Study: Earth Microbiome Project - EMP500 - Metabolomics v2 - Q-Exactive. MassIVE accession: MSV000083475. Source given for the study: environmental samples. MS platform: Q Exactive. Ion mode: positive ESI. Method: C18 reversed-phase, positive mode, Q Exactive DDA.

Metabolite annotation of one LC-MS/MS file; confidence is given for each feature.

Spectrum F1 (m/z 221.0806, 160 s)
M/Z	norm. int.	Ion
137.060	26	C8H9O2+ (C4H4O2 lost)
143.048	19	C10H7O+ (C2H6O3 lost)
149.059	18	C9H9O2+ (C3H4O2 lost)
161.060	49	C10H9O2+ (C2H4O2 lost)
161.096	20
175.075	100	C11H11O2+ (CH2O2 lost)
193.085	20	C11H13O3+ (CO lost)
203.070	21	C12H11O3+ (H2O lost)
203.106	16
221.080	89	C12H13O4+ precursor
ID: The ion is C12H13O4+. Estimated probability 0.98.

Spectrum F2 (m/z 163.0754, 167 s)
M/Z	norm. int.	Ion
91.054	20	C7H7+ (C3H4O2 lost)
103.054	12	C8H7+ (C2H4O2 lost)
105.034	100	C7H5O+ (C3H6O lost)
107.049	8	C7H7O+ (C3H4O lost)
107.086	7	C8H11+ (C2O2 lost)
117.070	6	C9H9+ (CH2O2 lost)
131.049	33	C9H7O+ (CH4O lost)
135.044	26	C8H7O2+ (C2H4 lost)
135.081	9	C9H11O+ (CO lost)
163.075	72	C10H11O2+ precursor
ID: The ion is C10H11O2+. Estimated probability 1.00.

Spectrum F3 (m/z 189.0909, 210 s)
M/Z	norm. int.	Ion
128.062	4	C10H8+•
129.070	25	C10H9+ (C2H4O2 lost)
131.086	4
143.085	4	C11H11+ (CH2O2 lost)
157.065	24	C11H9O+ (CH4O lost)
158.072	4	C11H10O+•
161.060	6	C10H9O2+ (C2H4 lost)
161.096	5	C11H13O+ (CO lost)
174.067	31	C11H10O2+•
189.091	100	C12H13O2+ precursor
ID: The ion is C12H13O2+. Estimated probability 1.00.

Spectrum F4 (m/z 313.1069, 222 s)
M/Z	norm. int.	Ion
137.060	40	C8H9O2+ (C10H8O3 lost)
161.060	52	C10H9O2+ (C8H8O3 lost)
193.065	15	C14H9O+ (C4H8O4 lost)
210.067	12	C14H10O2+•
221.060	29	C15H9O2+ (C3H8O3 lost)
225.091	56	C15H13O2+ (C3H4O3 lost)
253.086	100	C16H13O3+ (C2H4O2 lost)
281.081	11	C17H13O4+ (CH4O lost)
285.112	31	C17H17O4+ (CO lost)
313.107	14	C18H17O5+ precursor
ID: The ion is C18H17O5+. Estimated probability 1.00.

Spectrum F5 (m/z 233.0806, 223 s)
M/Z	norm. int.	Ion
129.070	63	C10H9+ (C3H4O4 lost)
145.065	10	C10H9O+ (C3H4O3 lost)
157.065	45	C11H9O+ (C2H4O3 lost)
158.072	10	C11H10O+•
174.067	73	C11H10O2+•
175.075	100	C11H11O2+ (C2H2O2 lost)
187.075	33	C12H11O2+ (CH2O2 lost)
189.091	71	C12H13O2+ (CO2 lost)
215.070	14	C13H11O3+ (H2O lost)
233.081	49	C13H13O4+ precursor
ID: The ion is C13H13O4+. Estimated probability 1.00.

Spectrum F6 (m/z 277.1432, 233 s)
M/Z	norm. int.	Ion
95.086	14	C7H11+ (C9H10O4 lost)
121.101	11
171.117	14	C13H15+ (C3H6O4 lost)
185.133	12	C14H17+ (C2H4O4 lost)
213.127	12	C15H17O+ (CH2O2 + H2O lost)
217.122	18	C14H17O2+ (C2H4O2 lost)
231.138	33	C15H19O2+ (CH2O2 lost)
259.096	12
259.132	14	C16H19O3+ (H2O lost)
277.143	100	C16H21O4+ precursor
ID: The ion is C16H21O4+. Estimated probability 1.00.

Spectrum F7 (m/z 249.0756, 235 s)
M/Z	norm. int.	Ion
85.065	6	C5H9O+ (C8H4O4 lost)
137.060	29	C8H9O2+ (C5H4O3 lost)
143.049	7	C10H7O+ (C3H6O4 lost)
145.065	17	C10H9O+ (C3H4O4 lost)
175.075	14	C11H11O2+ (C2H2O3 lost)
177.091	8	C11H13O2+ (C2O3 lost)
190.062	15	C11H10O3+•
203.070	16	C12H11O3+ (CH2O2 lost)
205.086	16	C12H13O3+ (CO2 lost)
249.076	100	C13H13O5+ precursor
ID: The ion is C13H13O5+. Estimated probability 0.99.

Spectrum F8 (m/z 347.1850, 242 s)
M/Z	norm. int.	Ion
137.060	12	C8H9O2+
159.080	12	C11H11O+ (C9H16O4 lost)
201.091	41	C13H13O2+ (C7H14O3 lost)
241.159	19	C17H21O+ (C3H6O4 lost)
265.158	9	C19H21O+ (CH6O4 lost)
283.169	35	C19H23O2+ (CH2O2 + H2O lost)
287.164	9	C18H23O3+ (C2H4O2 lost)
301.179	28	C19H25O3+ (CH2O2 lost)
329.174	43	C20H25O4+ (H2O lost)
347.183	100	C20H27O5+ precursor
ID: The ion is C20H27O5+. Estimated probability 0.99.

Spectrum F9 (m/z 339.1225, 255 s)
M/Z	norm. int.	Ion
137.060	100	C8H9O2+
161.060	9	C10H9O2+ (C10H10O3 lost)
162.067	43	C10H10O2+•
165.055	10	C9H9O3+ (C11H10O2 lost)
177.054	12	C10H9O3+ (C10H10O2 lost)
261.091	9	C18H13O2+ (C2H6O3 lost)
279.102	9	C18H15O3+ (C2H4O2 lost)
307.096	23	C19H15O4+ (CH4O lost)
321.112	17	C20H17O4+ (H2O lost)
339.122	34	C20H19O5+ precursor
ID: The ion is C20H19O5+. Estimated probability 1.00.

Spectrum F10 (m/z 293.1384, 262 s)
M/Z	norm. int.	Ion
105.070	48	C8H9+ (C8H12O5 lost)
111.080	79	C7H11O+ (C9H10O4 lost)
123.080	31	C8H11O+ (C8H10O4 lost)
125.096	26	C8H13O+ (C8H8O4 lost)
139.075	22	C8H11O2+ (C8H10O3 lost)
151.039	22	C8H7O3+ (C8H14O2 lost)
177.055	83	C10H9O3+ (C6H12O2 lost)
261.112	20	C15H17O4+ (CH4O lost)
275.128	32	C16H19O4+ (H2O lost)
293.138	100	C16H21O5+ precursor
ID: The ion is C16H21O5+. Estimated probability 1.00.

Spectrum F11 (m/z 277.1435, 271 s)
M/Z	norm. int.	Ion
55.055	18	C4H7+
101.060	46	C5H9O2+ (C11H12O2 lost)
111.080	16	C7H11O+ (C9H10O3 lost)
117.070	33	C9H9+ (C7H12O4 lost)
123.080	12	C8H11O+ (C8H10O3 lost)
145.065	36	C10H9O+ (C6H12O3 lost)
151.075	25	C9H11O2+ (C7H10O2 lost)
177.091	49	C11H13O2+ (C5H8O2 lost)
199.111	14	C14H15O+ (C2H6O3 lost)
277.144	100	C16H21O4+ precursor
ID: The ion is C16H21O4+. Estimated probability 0.99.

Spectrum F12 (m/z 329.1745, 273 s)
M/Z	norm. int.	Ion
201.091	52	C13H13O2+ (C7H12O2 lost)
213.127	18	C15H17O+ (C5H8O3 lost)
219.101	9	C13H15O3+ (C7H10O lost)
227.107	10	C15H15O2+ (C5H10O2 lost)
241.122	9	C16H17O2+ (C4H8O2 lost)
255.174	15	C18H23O+ (C2H2O3 lost)
283.169	26	C19H23O2+ (CH2O2 lost)
301.180	53	C19H25O3+ (CO lost)
311.163	11
329.174	100	C20H25O4+ precursor
ID: The ion is C20H25O4+. Estimated probability 1.00.

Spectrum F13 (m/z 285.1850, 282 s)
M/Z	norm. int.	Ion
85.065	13	C5H9O+
197.132	13	C15H17+ (C4H8O2 lost)
201.127	11	C14H17O+ (C5H8O lost)
225.127	40	C16H17O+ (C3H8O lost)
229.122	13	C15H17O2+ (C4H8 lost)
239.179	14	C18H23+ (CH2O2 lost)
243.138	25	C16H19O2+ (C3H6 lost)
257.190	15	C18H25O+ (CO lost)
267.175	29	C19H23O+ (H2O lost)
285.185	100	C19H25O2+ precursor
ID: The ion is C19H25O2+. Estimated probability 1.00.

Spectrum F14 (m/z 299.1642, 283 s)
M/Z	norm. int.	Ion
159.080	33	C11H11O+ (C8H12O2 lost)
197.133	27	C15H17+ (C4H6O3 lost)
211.112	23	C15H15O+ (C4H8O2 lost)
211.148	24	C16H19+ (C3H4O3 lost)
213.127	35	C15H17O+ (C4H6O2 lost)
253.122	79	C17H17O2+ (C2H6O lost)
253.158	24	C18H21O+ (CH2O2 lost)
253.195	61
271.133	100	C17H19O3+ (C2H4 lost)
299.164	69	C19H23O3+ precursor
ID: The ion is C19H23O3+. Estimated probability 0.99.

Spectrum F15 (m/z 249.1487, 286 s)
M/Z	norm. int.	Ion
57.071	32
69.070	15	C5H9+ (C10H12O3 lost)
85.065	41	C5H9O+ (C10H12O2 lost)
93.070	19	C7H9+ (C8H12O3 lost)
121.065	100	C8H9O+ (C7H12O2 lost)
151.039	18	C8H7O3+ (C7H14 lost)
165.055	16	C9H9O3+ (C6H12 lost)
203.143	15	C14H19O+ (CH2O2 lost)
231.138	33	C15H19O2+ (H2O lost)
249.145	42
ID: The ion is C15H21O3+. Estimated probability 1.00.

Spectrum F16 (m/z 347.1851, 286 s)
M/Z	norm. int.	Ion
95.086	10	C7H11+
107.085	11	C8H11+
159.117	8
179.070	16	C10H11O3+ (C10H16O2 lost)
229.122	95	C15H17O2+ (C5H10O3 lost)
275.128	81	C16H19O4+ (C4H8O lost)
283.170	19	C19H23O2+ (CH2O2 + H2O lost)
301.180	38	C19H25O3+ (CH2O2 lost)
329.174	18	C20H25O4+ (H2O lost)
347.184	100	C20H27O5+ precursor
ID: The ion is C20H27O5+. Estimated probability 0.98.

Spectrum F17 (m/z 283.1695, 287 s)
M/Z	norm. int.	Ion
185.096	11	C13H13O+ (C6H10O lost)
195.117	11	C15H15+ (C4H8O2 lost)
213.127	9	C15H17O+ (C4H6O lost)
223.112	12	C16H15O+ (C3H8O lost)
225.127	20	C16H17O+ (C3H6O lost)
227.143	14	C16H19O+ (C3H4O lost)
237.164	9	C18H21+ (CH2O2 lost)
241.159	28	C17H21O+ (C2H2O lost)
265.159	21	C19H21O+ (H2O lost)
283.169	100	C19H23O2+ precursor
ID: The ion is C19H23O2+. Estimated probability 1.00.

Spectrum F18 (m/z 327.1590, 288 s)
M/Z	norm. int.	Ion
59.050	21	C3H7O+
195.117	7	C15H15+ (C5H8O4 lost)
208.088	6
223.112	41	C16H15O+ (C4H8O3 lost)
225.127	7	C16H17O+ (C4H6O3 lost)
263.143	8	C19H19O+ (CH2O2 + H2O lost)
281.154	76	C19H21O2+ (CH2O2 lost)
283.169	18	C19H23O2+ (CO2 lost)
299.164	100	C19H23O3+ (CO lost)
327.159	40	C20H23O4+ precursor
ID: The ion is C20H23O4+. Estimated probability 1.00.

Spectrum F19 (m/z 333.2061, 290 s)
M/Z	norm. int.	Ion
109.101	26	C8H13+
211.148	11	C16H19+ (C4H10O4 lost)
213.127	19	C15H17O+ (C5H12O3 lost)
227.143	12	C16H19O+ (C4H10O3 lost)
251.179	19	C19H23+ (CH6O4 lost)
269.190	57	C19H25O+ (CH2O2 + H2O lost)
287.200	89	C19H27O2+ (CH2O2 lost)
297.184	12	C20H25O2+ (2 H2O lost)
315.195	37	C20H27O3+ (H2O lost)
333.205	100	C20H29O4+ precursor
ID: The ion is C20H29O4+. Estimated probability 1.00.

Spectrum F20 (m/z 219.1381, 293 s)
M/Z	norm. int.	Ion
69.034	32	C4H5O+ (C10H14O lost)
107.085	12	C8H11+ (C6H8O2 lost)
131.085	20
145.101	19
157.101	19	C12H13+ (C2H6O2 lost)
159.117	19
173.132	24	C13H17+ (CH2O2 lost)
191.143	17	C13H19O+ (CO lost)
201.127	24	C14H17O+ (H2O lost)
219.138	100	C14H19O2+ precursor
ID: The ion is C14H19O2+. Estimated probability 1.00.

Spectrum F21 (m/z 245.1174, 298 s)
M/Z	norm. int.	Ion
69.034	100	C4H5O+ (C11H12O2 lost)
105.070	46	C8H9+ (C7H8O3 lost)
107.085	14	C8H11+ (C7H6O3 lost)
121.065	19	C8H9O+ (C7H8O2 lost)
143.086	19	C11H11+ (C4H6O3 lost)
171.117	18	C13H15+ (C2H2O3 lost)
189.127	34	C13H17O+ (C2O2 lost)
199.148	18
217.122	36	C14H17O2+ (CO lost)
245.118	34	C15H17O3+ precursor
ID: The ion is C15H17O3+. Estimated probability 1.00.

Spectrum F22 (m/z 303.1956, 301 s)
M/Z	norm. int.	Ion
85.065	24	C5H9O+
95.086	19	C7H11+
107.085	16	C8H11+ (C11H16O3 lost)
109.101	19	C8H13+ (C11H14O3 lost)
225.128	23	C16H17O+ (C3H10O2 lost)
243.174	21	C17H23O+ (C2H4O2 lost)
257.190	30	C18H25O+ (CH2O2 lost)
267.174	27	C19H23O+ (2 H2O lost)
285.185	48	C19H25O2+ (H2O lost)
303.195	100	C19H27O3+ precursor
ID: The ion is C19H27O3+. Estimated probability 1.00.

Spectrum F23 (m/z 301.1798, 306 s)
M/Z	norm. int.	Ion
95.086	19	C7H11+
109.101	22	C8H13+ (C11H12O3 lost)
197.132	23	C15H17+ (C4H8O3 lost)
213.127	38	C15H17O+ (C4H8O2 lost)
255.174	42	C18H23O+ (CH2O2 lost)
255.210	33
271.205	22
283.169	31	C19H23O2+ (H2O lost)
283.205	20
301.179	100	C19H25O3+ precursor
ID: The ion is C19H25O3+. Estimated probability 1.00.

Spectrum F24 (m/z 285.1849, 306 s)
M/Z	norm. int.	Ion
85.065	10	C5H9O+
133.101	11
183.117	12	C14H15+ (C5H10O2 lost)
187.112	14	C13H15O+ (C6H10O lost)
197.132	22	C15H17+ (C4H8O2 lost)
225.127	26	C16H17O+ (C3H8O lost)
239.143	16	C17H19O+ (C2H6O lost)
239.179	18	C18H23+ (CH2O2 lost)
267.174	26	C19H23O+ (H2O lost)
285.185	100	C19H25O2+ precursor
ID: The ion is C19H25O2+. Estimated probability 1.00.

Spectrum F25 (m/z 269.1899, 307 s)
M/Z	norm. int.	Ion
59.050	10	C3H7O+
95.085	17	C7H11+ (C12H14O lost)
169.101	11	C13H13+ (C6H12O lost)
199.112	27	C14H15O+ (C5H10 lost)
211.148	15	C16H19+ (C3H6O lost)
213.127	13	C15H17O+ (C4H8 lost)
227.143	12	C16H19O+ (C3H6 lost)
251.143	9
251.179	14	C19H23+ (H2O lost)
269.190	100	C19H25O+ precursor
ID: The ion is C19H25O+. Estimated probability 0.99.

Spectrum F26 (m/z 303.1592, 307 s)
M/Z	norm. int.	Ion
149.096	2
161.060	100	C10H9O2+ (C8H14O2 lost)
173.060	10	C11H9O2+ (C7H14O2 lost)
187.075	20	C12H11O2+ (C6H12O2 lost)
225.127	3
243.138	19	C16H19O2+ (C2H4O2 lost)
257.190	2
267.174	1
285.185	1
303.159	6	C18H23O4+ precursor
ID: The ion is C18H23O4+. Estimated probability 0.99.

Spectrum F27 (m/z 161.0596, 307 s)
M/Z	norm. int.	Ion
79.054	3	C6H7+ (C4H2O2 lost)
91.054	4	C7H7+ (C3H2O2 lost)
103.054	2	C8H7+ (C2H2O2 lost)
105.070	43	C8H9+ (C2O2 lost)
115.054	2	C9H7+ (CH2O2 lost)
119.085	7
133.065	42	C9H9O+ (CO lost)
133.101	8
143.085	2
161.060	100	C10H9O2+ precursor
ID: The ion is C10H9O2+. Estimated probability 1.00.

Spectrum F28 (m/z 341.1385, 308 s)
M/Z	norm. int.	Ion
131.049	3
137.060	100	C8H9O2+
151.039	4
163.075	2
175.075	7	C11H11O2+ (C9H10O3 lost)
253.158	2
291.101	3
295.169	3
323.128	2
341.137	6	C20H21O5+ precursor
ID: The ion is C20H21O5+. Estimated probability 1.00.

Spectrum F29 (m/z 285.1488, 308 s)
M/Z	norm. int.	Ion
109.101	52	C8H13+ (C10H8O3 lost)
183.117	24	C14H15+ (C4H6O3 lost)
187.112	22	C13H15O+ (C5H6O2 lost)
197.132	58	C15H17+ (C3H4O3 lost)
225.127	100	C16H17O+ (C2H4O2 lost)
239.143	67	C17H19O+ (CH2O2 lost)
239.179	31
257.153	31	C17H21O2+ (CO lost)
267.174	64
285.149	50	C18H21O3+ precursor
ID: The ion is C18H21O3+. Estimated probability 0.97.

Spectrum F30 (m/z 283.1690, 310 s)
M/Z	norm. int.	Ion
59.050	13	C3H7O+
171.080	62	C12H11O+ (C7H12O lost)
195.117	7	C15H15+ (C4H8O2 lost)
197.096	11	C14H13O+ (C5H10O lost)
213.127	14	C15H17O+ (C4H6O lost)
223.112	27	C16H15O+ (C3H8O lost)
225.127	25	C16H17O+ (C3H6O lost)
241.122	100	C16H17O2+ (C3H6 lost)
265.158	11	C19H21O+ (H2O lost)
283.169	46	C19H23O2+ precursor
ID: The ion is C19H23O2+. Estimated probability 1.00.
